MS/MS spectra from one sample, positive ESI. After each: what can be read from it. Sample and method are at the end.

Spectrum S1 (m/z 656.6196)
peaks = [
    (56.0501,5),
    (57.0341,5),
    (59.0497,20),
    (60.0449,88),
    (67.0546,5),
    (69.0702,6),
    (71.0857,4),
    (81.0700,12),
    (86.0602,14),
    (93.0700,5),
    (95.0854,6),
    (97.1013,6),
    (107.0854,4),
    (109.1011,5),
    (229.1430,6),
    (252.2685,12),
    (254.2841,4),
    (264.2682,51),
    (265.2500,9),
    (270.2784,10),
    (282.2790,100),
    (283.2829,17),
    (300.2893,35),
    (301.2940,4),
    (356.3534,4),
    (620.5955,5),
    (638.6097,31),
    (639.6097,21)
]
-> The ion is C40H82NO5+. Class: Sphingolipids. Retention 6.8 min.
Fragment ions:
  638.6097 C40H80NO4+ loss of H2O
  620.5955 C40H78NO3+ loss of 2 H2O
  356.3534 C22H46NO2+
  300.2893 C18H38NO2+
  282.2790 C18H36NO+
  270.2784 C17H36NO+
  264.2682 C18H34N+
  252.2685 C17H34N+
  229.1430 C12H21O4+
  109.1011 C8H13+
  97.1013 C7H13+
  95.0854 C7H11+
  93.0700 C7H9+
  86.0602 C4H8NO+
  81.0700 C6H9+
  71.0857 C5H11+
  69.0702 C5H9+
  67.0546 C5H7+
  60.0449 C2H6NO+
  59.0497 C3H7O+
  57.0341 C3H5O+
  56.0501 C3H6N+

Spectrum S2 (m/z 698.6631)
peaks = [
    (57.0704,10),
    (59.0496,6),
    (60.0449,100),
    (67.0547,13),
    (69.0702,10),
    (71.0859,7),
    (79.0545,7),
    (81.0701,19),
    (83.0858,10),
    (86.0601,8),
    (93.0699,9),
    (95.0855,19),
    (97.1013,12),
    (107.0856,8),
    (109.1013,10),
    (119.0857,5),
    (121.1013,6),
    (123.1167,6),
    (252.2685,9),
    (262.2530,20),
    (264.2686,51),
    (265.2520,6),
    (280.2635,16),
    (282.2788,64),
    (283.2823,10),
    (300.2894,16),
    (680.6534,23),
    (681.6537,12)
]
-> Likely formula C43H87NO5 ([M+H]+, ion C43H88NO5+). Class: Sphingolipids. Retention 6.1 min.
Fragment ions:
  680.6534 C43H86NO4+ loss of H2O
  300.2894 C18H38NO2+
  282.2788 C18H36NO+
  280.2635 C18H34NO+
  265.2520 C18H33O+
  264.2686 C18H34N+
  262.2530 C18H32N+
  252.2685 C17H34N+
  123.1167 C9H15+
  121.1013 C9H13+
  119.0857 C9H11+
  109.1013 C8H13+
  107.0856 C8H11+
  97.1013 C7H13+
  95.0855 C7H11+
  93.0699 C7H9+
  86.0601 C4H8NO+
  83.0858 C6H11+
  81.0701 C6H9+
  79.0545 C6H7+
  71.0859 C5H11+
  69.0702 C5H9+
  67.0547 C5H7+
  60.0449 C2H6NO+
  59.0496 C3H7O+
  57.0704 C4H9+

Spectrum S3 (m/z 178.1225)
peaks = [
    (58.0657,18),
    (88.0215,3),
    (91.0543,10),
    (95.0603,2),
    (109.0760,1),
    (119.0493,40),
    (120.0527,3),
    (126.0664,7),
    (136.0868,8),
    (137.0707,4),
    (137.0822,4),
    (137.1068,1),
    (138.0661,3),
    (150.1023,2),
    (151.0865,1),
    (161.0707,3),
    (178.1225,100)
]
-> The ion is C11H16NO+. Retention 6.4 min.
Fragment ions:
  178.1225 precursor
  119.0493 C8H7O+ loss of C3H9N
  91.0543 C7H7+ loss of C4H9NO
  58.0657 C3H8N+
Candidates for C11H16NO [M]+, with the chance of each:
  (2-formylphenyl)methyl-trimethylazanium, C[N+](C)(C)Cc1ccccc1C=O (8%)
  (3-formylphenyl)methyl-trimethylazanium, C[N+](C)(C)Cc1cccc(C=O)c1 (5%)
  none of these (87%)

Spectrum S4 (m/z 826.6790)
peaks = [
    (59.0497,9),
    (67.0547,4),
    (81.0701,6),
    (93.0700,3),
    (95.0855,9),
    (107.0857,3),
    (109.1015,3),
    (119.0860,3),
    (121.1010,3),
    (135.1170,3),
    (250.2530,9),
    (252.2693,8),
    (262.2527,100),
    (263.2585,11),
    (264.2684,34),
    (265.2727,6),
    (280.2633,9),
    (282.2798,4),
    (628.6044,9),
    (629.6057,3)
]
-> Likely formula C48H91NO9 ([M+H]+, ion C48H92NO9+). Class: Sphingolipids. Retention 6.1 min.
Fragment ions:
  628.6044 C42H78NO2+
  280.2633 C18H34NO+
  264.2684 C18H34N+
  262.2527 C18H32N+
  252.2693 C17H34N+
  250.2530 C17H32N+
  95.0855 C7H11+
  81.0701 C6H9+
  59.0497 C3H7O+

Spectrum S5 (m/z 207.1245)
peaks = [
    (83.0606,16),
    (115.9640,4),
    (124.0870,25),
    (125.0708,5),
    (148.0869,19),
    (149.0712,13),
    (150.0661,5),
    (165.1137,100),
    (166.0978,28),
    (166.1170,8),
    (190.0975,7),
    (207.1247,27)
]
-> Likely formula C10H14N4O ([M+H]+, ion C10H15N4O+). Retention 6.8 min.
Fragment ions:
  207.1247 precursor
  190.0975 C10H12N3O+ loss of NH3
  166.0978 C8H12N3O+ loss of C2H3N
  165.1137 C8H13N4+ loss of C2H2O
  150.0661 C7H8N3O+ loss of C3H7N
  149.0712 C8H9N2O+ loss of C2H6N2
  148.0869 C8H10N3+ loss of C2H5NO
  125.0708 C6H9N2O+ loss of C4H6N2
  124.0870 C6H10N3+ loss of C4H5NO
  83.0606 C4H7N2+

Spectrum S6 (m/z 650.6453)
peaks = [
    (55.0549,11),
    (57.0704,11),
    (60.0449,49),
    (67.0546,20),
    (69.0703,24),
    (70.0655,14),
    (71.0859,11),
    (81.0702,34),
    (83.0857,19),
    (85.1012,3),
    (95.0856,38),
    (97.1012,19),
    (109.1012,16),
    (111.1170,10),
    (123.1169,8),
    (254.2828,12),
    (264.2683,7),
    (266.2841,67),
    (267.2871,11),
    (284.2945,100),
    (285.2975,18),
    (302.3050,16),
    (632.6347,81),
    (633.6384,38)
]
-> The ion is C42H84NO3+. Class: Sphingolipids. Retention 6.3 min.
Fragment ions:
  632.6347 C42H82NO2+ loss of H2O
  302.3050 C18H40NO2+
  284.2945 C18H38NO+
  266.2841 C18H36N+
  264.2683 C18H34N+
  123.1169 C9H15+
  111.1170 C8H15+
  109.1012 C8H13+
  97.1012 C7H13+
  95.0856 C7H11+
  83.0857 C6H11+
  81.0702 C6H9+
  71.0859 C5H11+
  70.0655 C4H8N+
  69.0703 C5H9+
  67.0546 C5H7+
  60.0449 C2H6NO+
  57.0704 C4H9+
  55.0549 C4H7+

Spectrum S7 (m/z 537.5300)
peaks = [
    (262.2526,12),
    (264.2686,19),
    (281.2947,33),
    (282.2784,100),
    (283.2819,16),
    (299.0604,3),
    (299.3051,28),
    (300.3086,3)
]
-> Unknown. Retention 6.5 min.

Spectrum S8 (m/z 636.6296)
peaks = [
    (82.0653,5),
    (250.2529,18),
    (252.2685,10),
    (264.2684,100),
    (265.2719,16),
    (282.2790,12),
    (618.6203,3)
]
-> Level 3: Cer 18:1;O2/23:0 | C41H81NO3 | [M+H]+. Double-bond positions are not determined. Retention 6.5 min.
Fragment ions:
  282.2790 C18H36NO+
  264.2684 C18H34N+
  252.2685 C17H34N+
  250.2529 C17H32N+
  82.0653 C5H8N+

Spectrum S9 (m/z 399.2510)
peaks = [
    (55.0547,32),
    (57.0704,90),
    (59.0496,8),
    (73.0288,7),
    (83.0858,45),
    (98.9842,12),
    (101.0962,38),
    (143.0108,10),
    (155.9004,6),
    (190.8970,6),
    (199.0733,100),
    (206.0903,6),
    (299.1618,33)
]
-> The ion is C18H40O7P+. Class: Organic phosphoric acids and derivatives. Retention 6.2 min.
Fragment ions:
  299.1618 C12H28O6P+
  199.0733 C6H16O5P+
  143.0108 C2H8O5P+
  101.0962 C6H13O+
  98.9842 H4O4P+
  83.0858 C6H11+
  73.0288 C3H5O2+
  59.0496 C3H7O+
  57.0704 C4H9+
  55.0547 C4H7+

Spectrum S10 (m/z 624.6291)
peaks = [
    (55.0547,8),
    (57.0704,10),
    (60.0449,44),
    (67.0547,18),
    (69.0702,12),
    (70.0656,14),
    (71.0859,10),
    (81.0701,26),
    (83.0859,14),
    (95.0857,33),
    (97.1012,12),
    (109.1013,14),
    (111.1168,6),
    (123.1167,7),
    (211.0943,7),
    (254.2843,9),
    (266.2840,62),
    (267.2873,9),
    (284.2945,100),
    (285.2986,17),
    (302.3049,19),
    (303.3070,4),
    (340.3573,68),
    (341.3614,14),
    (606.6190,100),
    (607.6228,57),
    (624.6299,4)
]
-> Tentative: Cer 40:0;O2 (C40H81NO3, [M+H]+). Compound class: ceramide. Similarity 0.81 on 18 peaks. Retention 6.4 min.
Fragment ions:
  624.6299 precursor
  606.6190 C40H80NO2+ loss of H2O
  340.3573 C22H46NO+
  302.3049 C18H40NO2+
  284.2945 C18H38NO+
  266.2840 C18H36N+
  254.2843 C17H36N+
  123.1167 C9H15+
  111.1168 C8H15+
  109.1013 C8H13+
  97.1012 C7H13+
  95.0857 C7H11+

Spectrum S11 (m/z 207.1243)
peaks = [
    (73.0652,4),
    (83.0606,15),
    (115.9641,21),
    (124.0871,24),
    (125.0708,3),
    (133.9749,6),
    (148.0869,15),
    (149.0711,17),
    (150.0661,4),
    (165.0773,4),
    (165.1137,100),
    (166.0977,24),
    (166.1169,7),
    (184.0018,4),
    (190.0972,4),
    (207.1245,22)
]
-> The ion is C10H15N4O+. Retention 6.4 min.
Fragment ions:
  207.1245 precursor
  190.0972 C10H12N3O+ loss of NH3
  166.0977 C8H12N3O+ loss of C2H3N
  165.1137 C8H13N4+ loss of C2H2O
  149.0711 C8H9N2O+ loss of C2H6N2
  148.0869 C8H10N3+ loss of C2H5NO
  124.0871 C6H10N3+ loss of C4H5NO
  83.0606 C4H7N2+

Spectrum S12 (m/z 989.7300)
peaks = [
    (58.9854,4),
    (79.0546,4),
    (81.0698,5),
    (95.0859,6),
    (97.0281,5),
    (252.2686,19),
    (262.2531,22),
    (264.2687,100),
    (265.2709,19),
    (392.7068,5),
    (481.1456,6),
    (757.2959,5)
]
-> No confident match or formula. Retention 6.4 min.

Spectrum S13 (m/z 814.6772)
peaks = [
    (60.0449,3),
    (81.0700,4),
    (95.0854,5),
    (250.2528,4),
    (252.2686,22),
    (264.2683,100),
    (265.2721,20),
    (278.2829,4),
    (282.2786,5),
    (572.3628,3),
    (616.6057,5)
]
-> [M+H]+ of HexCer 41:1;O3, C47H91NO9. Retention 6.5 min.
Fragment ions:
  616.6057 C41H78NO2+
  282.2786 C18H36NO+
  278.2829 C19H36N+
  264.2683 C18H34N+
  252.2686 C17H34N+
  95.0854 C7H11+
  81.0700 C6H9+

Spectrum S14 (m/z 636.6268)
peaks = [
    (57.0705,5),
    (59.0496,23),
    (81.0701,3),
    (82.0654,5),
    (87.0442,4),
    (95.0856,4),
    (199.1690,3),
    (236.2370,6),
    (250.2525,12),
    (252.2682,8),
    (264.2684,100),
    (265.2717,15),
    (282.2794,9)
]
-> [M+H]+ of Cer 18:1;O2/23:0, C41H81NO3 (rule-based lipid annotation). Retention 6.1 min.
Fragment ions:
  282.2794 C18H36NO+
  264.2684 C18H34N+
  252.2682 C17H34N+
  250.2525 C17H32N+
  236.2370 C16H30N+
  95.0856 C7H11+
  87.0442 C4H7O2+
  82.0654 C5H8N+
  59.0496 C3H7O+
  57.0705 C4H9+

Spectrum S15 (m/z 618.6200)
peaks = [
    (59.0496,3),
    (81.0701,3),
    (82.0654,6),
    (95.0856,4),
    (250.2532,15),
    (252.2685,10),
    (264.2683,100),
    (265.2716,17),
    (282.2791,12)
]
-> Cer 18:1;O2/23:0, C41H81NO3, [M+H-H2O]+; ceramide by its class-specific fragments. Double-bond positions are not determined. Retention 6.4 min.
Fragment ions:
  282.2791 C18H36NO+
  264.2683 C18H34N+
  252.2685 C17H34N+
  250.2532 C17H32N+
  82.0654 C5H8N+

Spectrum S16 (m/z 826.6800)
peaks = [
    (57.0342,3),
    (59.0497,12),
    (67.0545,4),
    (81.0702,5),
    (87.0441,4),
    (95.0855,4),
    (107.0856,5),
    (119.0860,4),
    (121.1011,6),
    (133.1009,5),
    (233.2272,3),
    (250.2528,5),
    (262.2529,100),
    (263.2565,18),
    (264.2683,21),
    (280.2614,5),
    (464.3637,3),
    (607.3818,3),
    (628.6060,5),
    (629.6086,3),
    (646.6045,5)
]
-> Likely formula C48H91NO9 ([M+H]+, ion C48H92NO9+). Class: Sphingolipids. Retention 6.3 min.
Fragment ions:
  628.6060 C42H78NO2+
  264.2683 C18H34N+
  262.2529 C18H32N+
  250.2528 C17H32N+
  133.1009 C10H13+
  121.1011 C9H13+
  119.0860 C9H11+
  107.0856 C8H11+
  81.0702 C6H9+
  59.0497 C3H7O+

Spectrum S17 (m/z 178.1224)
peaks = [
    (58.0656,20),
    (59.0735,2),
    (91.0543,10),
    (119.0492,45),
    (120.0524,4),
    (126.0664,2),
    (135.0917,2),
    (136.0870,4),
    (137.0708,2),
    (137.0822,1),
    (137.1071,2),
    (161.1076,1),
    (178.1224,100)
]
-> The ion is C11H16NO+. Retention 6.8 min.
Fragment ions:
  178.1224 precursor
  119.0492 C8H7O+ loss of C3H9N
  91.0543 C7H7+ loss of C4H9NO
  58.0656 C3H8N+
Candidates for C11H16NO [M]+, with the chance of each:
  (2-formylphenyl)methyl-trimethylazanium, C[N+](C)(C)Cc1ccccc1C=O (8%)
  (3-formylphenyl)methyl-trimethylazanium, C[N+](C)(C)Cc1cccc(C=O)c1 (5%)
  none of these (87%)

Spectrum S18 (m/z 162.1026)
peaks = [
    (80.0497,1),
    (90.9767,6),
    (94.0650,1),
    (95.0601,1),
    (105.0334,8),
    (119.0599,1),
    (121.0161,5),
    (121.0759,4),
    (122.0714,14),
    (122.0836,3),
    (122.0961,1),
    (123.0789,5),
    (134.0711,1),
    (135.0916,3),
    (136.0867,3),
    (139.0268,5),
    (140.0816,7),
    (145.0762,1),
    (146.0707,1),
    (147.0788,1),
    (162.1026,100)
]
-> Likely formula C9H11N3 ([M+H]+, ion C9H12N3+). Retention 6.8 min.
Fragment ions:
  162.1026 precursor
  146.0707 C8H8N3+ loss of CH4
  145.0762 C9H9N2+ loss of NH3
  136.0867 C7H10N3+ loss of C2H2
  135.0916 C8H11N2+ loss of HCN
  134.0711 C7H8N3+ loss of C2H4
  123.0789 C6H9N3+•
  122.0961 C8H12N+ loss of CN2
  122.0836 C7H10N2+•
  122.0714 C6H8N3+ loss of C3H4
  121.0759 C7H9N2+ loss of C2H3N
  119.0599 C7H7N2+ loss of C2H5N
  94.0650 C6H8N+ loss of C3H4N2
  80.0497 C5H6N+ loss of C4H6N2

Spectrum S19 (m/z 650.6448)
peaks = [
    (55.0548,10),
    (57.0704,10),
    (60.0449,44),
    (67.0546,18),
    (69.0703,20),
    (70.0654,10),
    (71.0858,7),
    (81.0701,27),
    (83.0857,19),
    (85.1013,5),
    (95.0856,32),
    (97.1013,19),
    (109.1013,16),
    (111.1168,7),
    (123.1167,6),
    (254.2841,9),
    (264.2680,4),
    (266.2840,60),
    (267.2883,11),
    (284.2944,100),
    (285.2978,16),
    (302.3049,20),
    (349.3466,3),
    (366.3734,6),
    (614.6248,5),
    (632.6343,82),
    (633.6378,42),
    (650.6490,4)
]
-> The ion is C42H84NO3+. Class: Sphingolipids. Retention 6.1 min.
Fragment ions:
  650.6490 precursor
  632.6343 C42H82NO2+ loss of H2O
  614.6248 C42H80NO+ loss of 2 H2O
  366.3734 C24H48NO+
  302.3049 C18H40NO2+
  284.2944 C18H38NO+
  266.2840 C18H36N+
  264.2680 C18H34N+
  254.2841 C17H36N+
  123.1167 C9H15+
  111.1168 C8H15+
  109.1013 C8H13+
  97.1013 C7H13+
  95.0856 C7H11+
  85.1013 C6H13+
  83.0857 C6H11+
  81.0701 C6H9+
  71.0858 C5H11+
  70.0654 C4H8N+
  69.0703 C5H9+
  67.0546 C5H7+
  60.0449 C2H6NO+
  57.0704 C4H9+
  55.0548 C4H7+

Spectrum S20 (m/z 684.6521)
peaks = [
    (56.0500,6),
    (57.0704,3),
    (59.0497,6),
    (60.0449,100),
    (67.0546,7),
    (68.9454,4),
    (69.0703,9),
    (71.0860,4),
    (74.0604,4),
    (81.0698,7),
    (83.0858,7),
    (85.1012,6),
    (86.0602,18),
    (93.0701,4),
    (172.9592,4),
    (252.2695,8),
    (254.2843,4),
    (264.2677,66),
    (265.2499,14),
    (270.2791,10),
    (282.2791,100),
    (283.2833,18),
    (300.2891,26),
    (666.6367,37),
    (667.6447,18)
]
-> Likely formula C42H85NO5 ([M+H]+, ion C42H86NO5+). Class: Sphingolipids. Retention 6.7 min.
Fragment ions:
  666.6367 C42H84NO4+ loss of H2O
  300.2891 C18H38NO2+
  282.2791 C18H36NO+
  270.2791 C17H36NO+
  264.2677 C18H34N+
  254.2843 C17H36N+
  252.2695 C17H34N+
  93.0701 C7H9+
  86.0602 C4H8NO+
  85.1012 C6H13+
  83.0858 C6H11+
  81.0698 C6H9+
  74.0604 C3H8NO+
  69.0703 C5H9+
  67.0546 C5H7+
  60.0449 C2H6NO+
  59.0497 C3H7O+
  56.0500 C3H6N+

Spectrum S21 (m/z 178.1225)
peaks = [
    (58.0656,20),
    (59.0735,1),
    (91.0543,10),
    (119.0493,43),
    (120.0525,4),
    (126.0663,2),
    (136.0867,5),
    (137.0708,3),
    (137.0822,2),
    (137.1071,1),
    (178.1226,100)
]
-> The ion is C11H16NO+. Retention 6.6 min.
Fragment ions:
  178.1226 precursor
  119.0493 C8H7O+ loss of C3H9N
  91.0543 C7H7+ loss of C4H9NO
  58.0656 C3H8N+
Candidates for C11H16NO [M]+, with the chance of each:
  (2-formylphenyl)methyl-trimethylazanium, C[N+](C)(C)Cc1ccccc1C=O (8%)
  (3-formylphenyl)methyl-trimethylazanium, C[N+](C)(C)Cc1cccc(C=O)c1 (5%)
  none of these (87%)

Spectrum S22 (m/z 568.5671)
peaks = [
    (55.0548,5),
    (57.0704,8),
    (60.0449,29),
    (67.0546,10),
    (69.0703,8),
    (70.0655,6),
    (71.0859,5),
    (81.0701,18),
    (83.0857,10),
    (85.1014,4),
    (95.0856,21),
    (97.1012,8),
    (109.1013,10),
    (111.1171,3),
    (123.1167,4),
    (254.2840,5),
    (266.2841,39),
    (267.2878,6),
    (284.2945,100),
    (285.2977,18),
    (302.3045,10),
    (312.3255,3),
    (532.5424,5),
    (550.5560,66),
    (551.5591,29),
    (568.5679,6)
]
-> Level 3: C36H73NO3 | [M+H]+ | Cer 36:0;O2 or isomer. (ceramide). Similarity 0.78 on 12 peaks. Retention 6.2 min.
Fragment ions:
  568.5679 precursor
  550.5560 C36H72NO2+ loss of H2O
  532.5424 C36H70NO+ loss of 2 H2O
  302.3045 C18H40NO2+
  284.2945 C18H38NO+
  266.2841 C18H36N+
  254.2840 C17H36N+
  123.1167 C9H15+
  111.1171 C8H15+
  109.1013 C8H13+
  97.1012 C7H13+
  95.0856 C7H11+

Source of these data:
Species: Homo sapiens
Acquired on: Q Exactive
Extract: ethanol-water (9:1)
Time: day 7
Method: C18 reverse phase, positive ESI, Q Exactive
Material: feces
